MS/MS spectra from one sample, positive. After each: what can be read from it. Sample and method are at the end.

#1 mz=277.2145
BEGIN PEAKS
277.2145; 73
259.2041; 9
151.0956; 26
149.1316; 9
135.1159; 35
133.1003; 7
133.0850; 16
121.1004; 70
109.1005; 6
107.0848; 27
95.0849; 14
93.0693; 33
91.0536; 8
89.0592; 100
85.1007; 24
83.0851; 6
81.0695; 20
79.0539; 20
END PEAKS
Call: The ion is C18H29O2+. Confidence 1.00. Elutes at 9.8 min.

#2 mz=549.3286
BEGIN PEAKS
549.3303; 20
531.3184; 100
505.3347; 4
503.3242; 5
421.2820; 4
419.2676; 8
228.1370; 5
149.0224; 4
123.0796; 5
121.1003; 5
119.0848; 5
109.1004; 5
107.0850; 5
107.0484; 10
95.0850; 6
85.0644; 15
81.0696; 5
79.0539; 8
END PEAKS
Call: Assigned ions: 531.3184 C33H43N2O4+, 85.0644 C5H9O+. Ion C33H45N2O5+, likely [M+H]+ of C33H44N2O5; structure open. Confidence 0.76. Elutes at 9.8 min.

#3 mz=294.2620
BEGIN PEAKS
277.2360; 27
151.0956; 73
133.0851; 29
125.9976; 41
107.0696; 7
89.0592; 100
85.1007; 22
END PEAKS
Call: Ion C15H36NO4+, likely [M+NH4]+ of C15H32O4; structure open. Confidence 0.98. Elutes at 9.8 min.
Possible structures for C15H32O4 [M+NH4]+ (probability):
0.45 2-[2-(2-nonoxyethoxy)ethoxy]ethanol, CCCCCCCCCOCCOCCOCCO
0.04 2-[2-[2-(7-methyloctoxy)ethoxy]ethoxy]ethanol, CC(C)CCCCCCOCCOCCOCCO
0.51 none of these

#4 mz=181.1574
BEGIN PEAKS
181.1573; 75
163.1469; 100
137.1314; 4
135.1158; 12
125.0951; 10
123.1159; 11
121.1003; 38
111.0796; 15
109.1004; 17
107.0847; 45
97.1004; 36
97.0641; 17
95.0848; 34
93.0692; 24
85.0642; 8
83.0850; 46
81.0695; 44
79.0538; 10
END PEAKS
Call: Main product ions: 163.1469 C12H19+, 83.0850 C6H11+. The ion is C12H21O+. Confidence 1.00. Elutes at 9.8 min.

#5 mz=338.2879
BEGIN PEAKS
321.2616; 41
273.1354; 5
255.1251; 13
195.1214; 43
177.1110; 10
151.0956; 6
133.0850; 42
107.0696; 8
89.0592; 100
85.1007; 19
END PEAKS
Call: Ion C17H40NO5+, likely [M+NH4]+ of C17H36O5; structure open. Confidence 0.99. Elutes at 9.8 min.
Possible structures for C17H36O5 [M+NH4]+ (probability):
0.34 2-[2-[2-(2-nonoxyethoxy)ethoxy]ethoxy]ethanol, CCCCCCCCCOCCOCCOCCOCCO
0.06 2-[2-[2-[2-(7-methyloctoxy)ethoxy]ethoxy]ethoxy]ethanol, CC(C)CCCCCCOCCOCCOCCOCCO
0.60 none of these

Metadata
Source given for the study: environmental samples
Mass spectrometer: Q Exactive
Preparation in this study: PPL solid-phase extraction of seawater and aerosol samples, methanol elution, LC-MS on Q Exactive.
Sample metadata: extract: PPL solid-phase extraction, methanol elution; time: bloom 2A
Title: IIN - MART2018 Sea Spray Aerosol
Accession: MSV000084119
